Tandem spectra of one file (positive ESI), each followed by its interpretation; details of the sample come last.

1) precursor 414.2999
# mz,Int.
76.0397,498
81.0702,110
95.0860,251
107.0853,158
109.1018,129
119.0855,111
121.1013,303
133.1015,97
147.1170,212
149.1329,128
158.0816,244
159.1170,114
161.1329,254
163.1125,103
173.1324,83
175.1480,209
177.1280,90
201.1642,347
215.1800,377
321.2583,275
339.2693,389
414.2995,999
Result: [M+H-2H2O]+, C26H43NO5, CC(CCC(=O)NCC(=O)O)C1CCC2C3C(O)CC4CC(O)CCC4(C)C3CCC12C, Glycoursodeoxycholic acid [level 2]. It comes off at 302 s.
Peak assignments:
m/z 414.2995 C26H40NO3+ precursor
m/z 339.2693 C24H35O+ loss of C2H5NO2
m/z 321.2583 C24H33+ loss of C2H7NO3
m/z 215.1800 C16H23+
m/z 201.1642 C15H21+
m/z 177.1280 C12H17O+
m/z 175.1480 C13H19+
m/z 173.1324 C13H17+
m/z 163.1125 C11H15O+
m/z 161.1329 C12H17+
m/z 159.1170 C12H15+
m/z 158.0816 C7H12NO3+
m/z 149.1329 C11H17+
m/z 147.1170 C11H15+
m/z 133.1015 C10H13+
m/z 121.1013 C9H13+
m/z 119.0855 C9H11+
m/z 109.1018 C8H13+
m/z 107.0853 C8H11+
m/z 95.0860 C7H11+
m/z 81.0702 C6H9+
m/z 76.0397 C2H6NO2+

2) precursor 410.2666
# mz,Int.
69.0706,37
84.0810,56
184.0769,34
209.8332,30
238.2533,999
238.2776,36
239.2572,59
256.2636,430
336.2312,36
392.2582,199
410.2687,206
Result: [M+H]+ of LPE O-14:1, C19H40NO6P. (p = 0.93). It comes off at 341 s.
Peak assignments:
m/z 410.2687 C19H41NO6P+ precursor
m/z 392.2582 C19H39NO5P+ loss of H2O
m/z 256.2636 C16H34NO+
m/z 238.2533 C16H32N+
m/z 84.0810 C5H10N+

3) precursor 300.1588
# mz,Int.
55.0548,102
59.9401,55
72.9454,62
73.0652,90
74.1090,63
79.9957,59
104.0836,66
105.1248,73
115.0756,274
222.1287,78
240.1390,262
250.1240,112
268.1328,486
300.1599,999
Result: The ion is C18H22NO3+. (p = 0.93). It comes off at 265 s.
Peak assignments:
m/z 300.1599 C18H22NO3+ precursor
m/z 268.1328 C17H18NO2+ loss of CH4O
m/z 250.1240 C17H16NO+ loss of CH6O2
m/z 240.1390 C16H18NO+ loss of C2H4O2
m/z 222.1287 C16H16N+ loss of C2H6O3
m/z 115.0756 C6H11O2+
m/z 73.0652 C4H9O+
m/z 55.0548 C4H7+

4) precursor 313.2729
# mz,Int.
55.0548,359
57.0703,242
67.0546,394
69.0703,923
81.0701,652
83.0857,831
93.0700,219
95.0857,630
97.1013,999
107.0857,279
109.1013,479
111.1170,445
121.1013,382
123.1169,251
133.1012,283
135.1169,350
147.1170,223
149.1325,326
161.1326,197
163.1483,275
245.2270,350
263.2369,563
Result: The ion is C19H37O3+. (p = 1.00). It comes off at 360 s.
Peak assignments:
m/z 263.2369 C18H31O+ loss of CH6O2
m/z 245.2270 C18H29+ loss of CH8O3
m/z 163.1483 C12H19+
m/z 161.1326 C12H17+
m/z 149.1325 C11H17+
m/z 147.1170 C11H15+
m/z 135.1169 C10H15+
m/z 133.1012 C10H13+
m/z 123.1169 C9H15+
m/z 121.1013 C9H13+
m/z 111.1170 C8H15+
m/z 109.1013 C8H13+
m/z 107.0857 C8H11+
m/z 97.1013 C7H13+
m/z 95.0857 C7H11+
m/z 93.0700 C7H9+
m/z 83.0857 C6H11+
m/z 81.0701 C6H9+
m/z 69.0703 C5H9+
m/z 67.0546 C5H7+
m/z 57.0703 C4H9+
m/z 55.0548 C4H7+

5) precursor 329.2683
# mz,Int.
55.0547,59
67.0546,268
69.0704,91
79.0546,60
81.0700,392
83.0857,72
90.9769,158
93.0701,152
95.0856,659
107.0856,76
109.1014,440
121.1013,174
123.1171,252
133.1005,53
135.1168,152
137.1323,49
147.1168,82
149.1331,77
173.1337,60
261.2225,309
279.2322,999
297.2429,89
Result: C19H37O4+; most likely C19H36O4 as [M+H]+. No structure assigned. (p = 0.85). It comes off at 303 s.
Peak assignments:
m/z 297.2429 C18H33O3+ loss of CH4O
m/z 279.2322 C18H31O2+ loss of CH6O2
m/z 261.2225 C18H29O+ loss of CH8O3
m/z 149.1331 C11H17+
m/z 147.1168 C11H15+
m/z 137.1323 C10H17+
m/z 135.1168 C10H15+
m/z 133.1005 C10H13+
m/z 123.1171 C9H15+
m/z 121.1013 C9H13+
m/z 109.1014 C8H13+
m/z 107.0856 C8H11+
m/z 95.0856 C7H11+
m/z 93.0701 C7H9+
m/z 83.0857 C6H11+
m/z 81.0700 C6H9+
m/z 79.0546 C6H7+
m/z 69.0704 C5H9+
m/z 67.0546 C5H7+
m/z 55.0547 C4H7+

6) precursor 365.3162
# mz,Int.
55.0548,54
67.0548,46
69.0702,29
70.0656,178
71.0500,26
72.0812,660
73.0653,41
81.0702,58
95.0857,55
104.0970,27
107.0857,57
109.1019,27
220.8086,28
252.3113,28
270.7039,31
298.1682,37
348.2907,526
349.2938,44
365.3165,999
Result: The ion is C22H41N2O2+. (p = 0.99). It comes off at 276 s.
Peak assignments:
m/z 365.3165 C22H41N2O2+ precursor
m/z 348.2907 C22H38NO2+ loss of NH3
m/z 109.1019 C8H13+
m/z 107.0857 C8H11+
m/z 95.0857 C7H11+
m/z 81.0702 C6H9+
m/z 73.0653 C4H9O+
m/z 72.0812 C4H10N+
m/z 70.0656 C4H8N+
m/z 69.0702 C5H9+
m/z 67.0548 C5H7+
m/z 55.0548 C4H7+

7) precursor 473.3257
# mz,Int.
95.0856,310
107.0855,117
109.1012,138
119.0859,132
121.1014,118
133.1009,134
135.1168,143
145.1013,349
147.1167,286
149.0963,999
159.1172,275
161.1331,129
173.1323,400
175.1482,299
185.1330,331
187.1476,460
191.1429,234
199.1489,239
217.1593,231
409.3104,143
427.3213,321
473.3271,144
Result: C29H45O5+; most likely C29H44O5 as [M+H]+. No structure assigned. (p = 0.92). It comes off at 296 s.
Peak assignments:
m/z 473.3271 C29H45O5+ precursor
m/z 427.3213 C28H43O3+ loss of CH2O2
m/z 409.3104 C28H41O2+ loss of CH2O2 + H2O
m/z 217.1593 C15H21O+
m/z 199.1489 C15H19+
m/z 191.1429 C13H19O+
m/z 187.1476 C14H19+
m/z 185.1330 C14H17+
m/z 175.1482 C13H19+
m/z 173.1323 C13H17+
m/z 161.1331 C12H17+
m/z 159.1172 C12H15+
m/z 149.0963 C10H13O+
m/z 147.1167 C11H15+
m/z 145.1013 C11H13+
m/z 135.1168 C10H15+
m/z 133.1009 C10H13+
m/z 121.1014 C9H13+
m/z 119.0859 C9H11+
m/z 109.1012 C8H13+
m/z 107.0855 C8H11+
m/z 95.0856 C7H11+

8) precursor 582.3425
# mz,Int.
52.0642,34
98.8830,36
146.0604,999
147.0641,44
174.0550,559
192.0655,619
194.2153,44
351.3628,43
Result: C34H48NO7+; most likely C34H47NO7 as [M+H]+. No structure assigned. (p = 0.94). It comes off at 328 s.
Possible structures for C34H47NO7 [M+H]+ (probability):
17% CC(CCC(=O)O)C1CCC2C3C(O)CC4CC(OC(=O)CC5C(=O)Nc6ccccc65)CCC4(C)C3CC(O)C12C (in silico)
83% something else
Peak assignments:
m/z 192.0655 C10H10NO3+
m/z 174.0550 C10H8NO2+
m/z 146.0604 C9H8NO+

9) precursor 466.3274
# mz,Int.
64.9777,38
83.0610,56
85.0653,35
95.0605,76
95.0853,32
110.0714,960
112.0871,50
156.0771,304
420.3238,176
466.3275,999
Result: The ion is C25H44N3O5+. (p = 0.99). It comes off at 267 s.
Peak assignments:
m/z 466.3275 C25H44N3O5+ precursor
m/z 420.3238 C24H42N3O3+ loss of CH2O2
m/z 156.0771 C6H10N3O2+
m/z 112.0871 C5H10N3+
m/z 110.0714 C5H8N3+
m/z 95.0605 C5H7N2+
m/z 83.0610 C4H7N2+

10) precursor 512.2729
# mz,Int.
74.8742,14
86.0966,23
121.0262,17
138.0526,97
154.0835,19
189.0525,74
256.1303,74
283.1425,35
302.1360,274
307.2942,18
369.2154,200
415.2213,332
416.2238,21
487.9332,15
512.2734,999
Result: C26H39N3NaO6+; most likely C26H39N3O6 as [M+Na]+. No structure assigned. Likely class: Carboxylic acids and derivatives. (p = 0.96). It comes off at 272 s.
Peak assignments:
m/z 512.2734 C26H39N3NaO6+ precursor
m/z 369.2154 C20H30N2NaO3+
m/z 283.1425 C15H20N2NaO2+
m/z 189.0525 C9H10NaO3+
m/z 154.0835 C6H13NNaO2+
m/z 138.0526 C5H9NNaO2+
m/z 121.0262 C5H6NaO2+
m/z 86.0966 C5H12N+

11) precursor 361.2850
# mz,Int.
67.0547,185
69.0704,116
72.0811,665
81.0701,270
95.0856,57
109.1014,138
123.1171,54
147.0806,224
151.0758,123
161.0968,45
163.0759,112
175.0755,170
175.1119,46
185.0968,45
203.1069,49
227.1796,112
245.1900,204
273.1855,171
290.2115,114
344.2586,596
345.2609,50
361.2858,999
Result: The ion is C22H37N2O2+. (p = 0.99). It comes off at 273 s.
Peak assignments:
m/z 361.2858 C22H37N2O2+ precursor
m/z 344.2586 C22H34NO2+ loss of NH3
m/z 290.2115 C18H28NO2+ loss of C4H9N
m/z 273.1855 C18H25O2+ loss of C4H12N2
m/z 245.1900 C17H25O+
m/z 227.1796 C17H23+
m/z 203.1069 C13H15O2+
m/z 185.0968 C13H13O+
m/z 175.1119 C12H15O+
m/z 175.0755 C11H11O2+
m/z 163.0759 C10H11O2+
m/z 161.0968 C11H13O+
m/z 151.0758 C9H11O2+
m/z 147.0806 C10H11O+
m/z 123.1171 C9H15+
m/z 109.1014 C8H13+
m/z 95.0856 C7H11+
m/z 81.0701 C6H9+
m/z 72.0811 C4H10N+
m/z 69.0704 C5H9+
m/z 67.0547 C5H7+

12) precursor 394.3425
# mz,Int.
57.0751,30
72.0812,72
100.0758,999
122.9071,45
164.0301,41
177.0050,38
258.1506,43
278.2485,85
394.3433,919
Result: C23H44N3O2+; most likely C23H43N3O2 as [M+H]+. No structure assigned. (p = 0.96). It comes off at 293 s.
Possible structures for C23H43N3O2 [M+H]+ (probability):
15% CCCCCC=CCC=CCCCC(=O)NCCCCNCCCNC(C)=O (in silico)
85% something else
Peak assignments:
m/z 394.3433 C23H44N3O2+ precursor
m/z 278.2485 C18H32NO+
m/z 100.0758 C5H10NO+
m/z 72.0812 C4H10N+

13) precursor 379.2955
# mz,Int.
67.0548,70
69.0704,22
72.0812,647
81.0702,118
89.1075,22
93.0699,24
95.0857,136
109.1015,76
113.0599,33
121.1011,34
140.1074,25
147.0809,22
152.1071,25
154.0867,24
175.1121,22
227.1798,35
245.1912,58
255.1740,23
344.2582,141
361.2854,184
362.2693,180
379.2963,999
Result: C22H39N2O3+; most likely C22H38N2O3 as [M+H]+. No structure assigned. (p = 0.82). It comes off at 266 s.
Peak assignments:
m/z 379.2963 C22H39N2O3+ precursor
m/z 362.2693 C22H36NO3+ loss of NH3
m/z 361.2854 C22H37N2O2+ loss of H2O
m/z 344.2582 C22H34NO2+ loss of H2O + NH3
m/z 245.1912 C17H25O+
m/z 121.1011 C9H13+
m/z 113.0599 C6H9O2+
m/z 109.1015 C8H13+
m/z 95.0857 C7H11+
m/z 81.0702 C6H9+
m/z 72.0812 C4H10N+
m/z 67.0548 C5H7+

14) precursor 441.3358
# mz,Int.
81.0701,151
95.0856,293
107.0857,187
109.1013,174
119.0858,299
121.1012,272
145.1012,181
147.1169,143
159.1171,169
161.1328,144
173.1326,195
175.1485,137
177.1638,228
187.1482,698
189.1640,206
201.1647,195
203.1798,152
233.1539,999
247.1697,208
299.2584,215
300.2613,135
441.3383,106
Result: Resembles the [M+H-2H2O]+ spectrum of Obeticholic acid (CCC1C(O)C2C3CCC(C(C)CCC(=O)O)C3(C)CCC2C2(C)CCC(O)CC12, m/z 385.3101); the precursor differs by +C3H4O. That gives C29H45O3+. The link is tentative. It comes off at 347 s.
Peak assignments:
m/z 441.3383 C29H45O3+ precursor
m/z 247.1697 C16H23O2+
m/z 233.1539 C15H21O2+
m/z 203.1798 C15H23+
m/z 201.1647 C15H21+
m/z 189.1640 C14H21+
m/z 187.1482 C14H19+
m/z 177.1638 C13H21+
m/z 175.1485 C13H19+
m/z 173.1326 C13H17+
m/z 161.1328 C12H17+
m/z 159.1171 C12H15+
m/z 147.1169 C11H15+
m/z 145.1012 C11H13+
m/z 121.1012 C9H13+
m/z 119.0858 C9H11+
m/z 109.1013 C8H13+
m/z 107.0857 C8H11+
m/z 95.0856 C7H11+
m/z 81.0701 C6H9+

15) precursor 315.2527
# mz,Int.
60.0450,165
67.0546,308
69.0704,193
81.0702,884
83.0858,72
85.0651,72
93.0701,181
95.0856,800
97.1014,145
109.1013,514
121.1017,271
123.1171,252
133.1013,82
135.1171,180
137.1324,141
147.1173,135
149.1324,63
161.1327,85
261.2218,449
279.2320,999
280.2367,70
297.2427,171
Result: The ion is C18H35O4+. (p = 1.00). It comes off at 320 s.
Peak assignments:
m/z 297.2427 C18H33O3+ loss of H2O
m/z 279.2320 C18H31O2+ loss of 2 H2O
m/z 261.2218 C18H29O+ loss of 3 H2O
m/z 161.1327 C12H17+
m/z 149.1324 C11H17+
m/z 147.1173 C11H15+
m/z 137.1324 C10H17+
m/z 135.1171 C10H15+
m/z 133.1013 C10H13+
m/z 123.1171 C9H15+
m/z 121.1017 C9H13+
m/z 109.1013 C8H13+
m/z 97.1014 C7H13+
m/z 95.0856 C7H11+
m/z 93.0701 C7H9+
m/z 85.0651 C5H9O+
m/z 83.0858 C6H11+
m/z 81.0702 C6H9+
m/z 69.0704 C5H9+
m/z 67.0546 C5H7+

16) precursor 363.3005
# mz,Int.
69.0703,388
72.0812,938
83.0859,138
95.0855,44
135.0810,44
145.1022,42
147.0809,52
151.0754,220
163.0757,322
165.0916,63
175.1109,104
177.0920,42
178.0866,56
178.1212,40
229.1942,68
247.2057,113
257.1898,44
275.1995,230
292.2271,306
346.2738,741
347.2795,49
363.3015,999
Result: C22H39N2O2+; most likely C22H38N2O2 as [M+H]+. No structure assigned. (p = 0.80). It comes off at 291 s.
Peak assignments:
m/z 363.3015 C22H39N2O2+ precursor
m/z 346.2738 C22H36NO2+ loss of NH3
m/z 292.2271 C18H30NO2+ loss of C4H9N
m/z 275.1995 C18H27O2+ loss of C4H12N2
m/z 247.2057 C17H27O+
m/z 229.1942 C17H25+
m/z 178.0866 C10H12NO2+
m/z 177.0920 C11H13O2+
m/z 165.0916 C10H13O2+
m/z 163.0757 C10H11O2+
m/z 151.0754 C9H11O2+
m/z 147.0809 C10H11O+
m/z 145.1022 C11H13+
m/z 135.0810 C9H11O+
m/z 95.0855 C7H11+
m/z 83.0859 C6H11+
m/z 72.0812 C4H10N+
m/z 69.0703 C5H9+

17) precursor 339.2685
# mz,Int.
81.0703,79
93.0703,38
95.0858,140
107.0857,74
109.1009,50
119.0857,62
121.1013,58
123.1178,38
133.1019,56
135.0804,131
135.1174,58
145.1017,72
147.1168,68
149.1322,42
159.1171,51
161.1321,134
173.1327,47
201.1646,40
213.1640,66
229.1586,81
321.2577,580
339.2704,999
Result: Best ion formula, uncertain: C24H35O+. May be an in-source fragment. (p = 0.66). It comes off at 305 s.
Peak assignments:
m/z 339.2704 C24H35O+ precursor
m/z 321.2577 C24H33+ loss of H2O
m/z 229.1586 C16H21O+
m/z 213.1640 C16H21+
m/z 201.1646 C15H21+
m/z 173.1327 C13H17+
m/z 161.1321 C12H17+
m/z 159.1171 C12H15+
m/z 149.1322 C11H17+
m/z 147.1168 C11H15+
m/z 145.1017 C11H13+
m/z 135.1174 C10H15+
m/z 135.0804 C9H11O+
m/z 133.1019 C10H13+
m/z 123.1178 C9H15+
m/z 121.1013 C9H13+
m/z 119.0857 C9H11+
m/z 109.1009 C8H13+
m/z 107.0857 C8H11+
m/z 95.0858 C7H11+
m/z 93.0703 C7H9+
m/z 81.0703 C6H9+

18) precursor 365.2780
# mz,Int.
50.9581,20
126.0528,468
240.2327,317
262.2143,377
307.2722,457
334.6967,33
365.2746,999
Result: Not annotated. It comes off at 294 s.

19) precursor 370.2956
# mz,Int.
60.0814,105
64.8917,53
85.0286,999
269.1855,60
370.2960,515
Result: The ion is C21H40NO4+. (p = 0.96). It comes off at 338 s.
Peak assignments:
m/z 370.2960 C21H40NO4+ precursor
m/z 85.0286 C4H5O2+
m/z 60.0814 C3H10N+

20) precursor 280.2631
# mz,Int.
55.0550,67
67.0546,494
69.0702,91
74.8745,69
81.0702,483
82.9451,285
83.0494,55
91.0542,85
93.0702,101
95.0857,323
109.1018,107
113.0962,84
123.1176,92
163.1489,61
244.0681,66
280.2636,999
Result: The ion is C18H34NO+. Likely class: Fatty Acyls. (p = 0.99). It comes off at 332 s.
Peak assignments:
m/z 280.2636 C18H34NO+ precursor
m/z 163.1489 C12H19+
m/z 123.1176 C9H15+
m/z 113.0962 C7H13O+
m/z 109.1018 C8H13+
m/z 95.0857 C7H11+
m/z 93.0702 C7H9+
m/z 91.0542 C7H7+
m/z 83.0494 C5H7O+
m/z 81.0702 C6H9+
m/z 69.0702 C5H9+
m/z 67.0546 C5H7+
m/z 55.0550 C4H7+

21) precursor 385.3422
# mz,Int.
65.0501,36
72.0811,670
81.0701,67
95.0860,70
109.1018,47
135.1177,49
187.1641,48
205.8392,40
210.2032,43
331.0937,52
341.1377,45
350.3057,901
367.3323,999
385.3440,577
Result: C22H45N2O3+; most likely C22H44N2O3 as [M+H]+. No structure assigned. (p = 0.94). It comes off at 293 s.
Peak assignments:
m/z 385.3440 C22H45N2O3+ precursor
m/z 367.3323 C22H43N2O2+ loss of H2O
m/z 350.3057 C22H40NO2+ loss of H2O + NH3
m/z 135.1177 C10H15+
m/z 109.1018 C8H13+
m/z 95.0860 C7H11+
m/z 81.0701 C6H9+
m/z 72.0811 C4H10N+

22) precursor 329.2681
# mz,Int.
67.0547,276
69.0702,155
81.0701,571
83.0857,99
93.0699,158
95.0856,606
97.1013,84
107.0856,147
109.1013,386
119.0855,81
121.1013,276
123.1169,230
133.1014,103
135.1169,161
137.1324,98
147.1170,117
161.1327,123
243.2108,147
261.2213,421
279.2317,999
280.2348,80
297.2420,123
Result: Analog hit: FA 18:1;O methyl ester | [M+H-H2O]+ | delta +34.0055 | +H2O2. Ion formula C19H37O4+. Likely change: two hydroxyls across a double bond. The formula is firmer than the structure. It comes off at 373 s.
Peak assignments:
m/z 297.2420 C18H33O3+ loss of CH4O
m/z 279.2317 C18H31O2+ loss of CH6O2
m/z 161.1327 C12H17+
m/z 147.1170 C11H15+
m/z 137.1324 C10H17+
m/z 135.1169 C10H15+
m/z 133.1014 C10H13+
m/z 123.1169 C9H15+
m/z 121.1013 C9H13+
m/z 119.0855 C9H11+
m/z 109.1013 C8H13+
m/z 107.0856 C8H11+
m/z 97.1013 C7H13+
m/z 95.0856 C7H11+
m/z 93.0699 C7H9+
m/z 83.0857 C6H11+
m/z 81.0701 C6H9+
m/z 69.0702 C5H9+
m/z 67.0547 C5H7+

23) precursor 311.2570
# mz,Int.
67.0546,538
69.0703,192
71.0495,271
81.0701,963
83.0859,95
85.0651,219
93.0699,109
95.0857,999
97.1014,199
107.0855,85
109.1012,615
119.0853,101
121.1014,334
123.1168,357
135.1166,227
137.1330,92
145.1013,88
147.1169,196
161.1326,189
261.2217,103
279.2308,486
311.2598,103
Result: The ion is C19H35O3+. (p = 1.00). It comes off at 372 s.
Peak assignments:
m/z 311.2598 C19H35O3+ precursor
m/z 279.2308 C18H31O2+ loss of CH4O
m/z 261.2217 C18H29O+ loss of CH6O2
m/z 161.1326 C12H17+
m/z 147.1169 C11H15+
m/z 145.1013 C11H13+
m/z 137.1330 C10H17+
m/z 135.1166 C10H15+
m/z 123.1168 C9H15+
m/z 121.1014 C9H13+
m/z 119.0853 C9H11+
m/z 109.1012 C8H13+
m/z 107.0855 C8H11+
m/z 97.1014 C7H13+
m/z 95.0857 C7H11+
m/z 93.0699 C7H9+
m/z 85.0651 C5H9O+
m/z 83.0859 C6H11+
m/z 81.0701 C6H9+
m/z 71.0495 C4H7O+
m/z 69.0703 C5H9+
m/z 67.0546 C5H7+

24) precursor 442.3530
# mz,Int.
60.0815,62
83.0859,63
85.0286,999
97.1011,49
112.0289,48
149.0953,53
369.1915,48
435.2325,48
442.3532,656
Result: [M+H]+ of CAR 18:1;O, C25H47NO5 (rule-based lipid annotation). Only the carbons, unsaturation and extra oxygens of the chain are known. It comes off at 318 s.
Peak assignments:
m/z 442.3532 C25H48NO5+ precursor
m/z 149.0953 C10H13O+
m/z 97.1011 C7H13+
m/z 85.0286 C4H5O2+
m/z 83.0859 C6H11+
m/z 60.0815 C3H10N+

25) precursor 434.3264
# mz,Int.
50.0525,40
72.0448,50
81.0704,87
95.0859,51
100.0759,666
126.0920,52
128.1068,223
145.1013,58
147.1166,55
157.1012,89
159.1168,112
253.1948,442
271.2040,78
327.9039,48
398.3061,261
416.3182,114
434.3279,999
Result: The ion is C26H44NO4+. (p = 1.00). It comes off at 267 s.
Peak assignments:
m/z 434.3279 C26H44NO4+ precursor
m/z 416.3182 C26H42NO3+ loss of H2O
m/z 398.3061 C26H40NO2+ loss of 2 H2O
m/z 159.1168 C12H15+
m/z 157.1012 C12H13+
m/z 147.1166 C11H15+
m/z 145.1013 C11H13+
m/z 128.1068 C7H14NO+
m/z 126.0920 C7H12NO+
m/z 100.0759 C5H10NO+
m/z 95.0859 C7H11+
m/z 81.0704 C6H9+
m/z 72.0448 C3H6NO+

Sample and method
Species: Rattus norvegicus
Acquired on: Q Exactive
Preparation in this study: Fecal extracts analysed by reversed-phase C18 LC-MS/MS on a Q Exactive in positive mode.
Sample metadata: treatment: control diet; material: feces
Study: ONR Primary - Rat - fecal
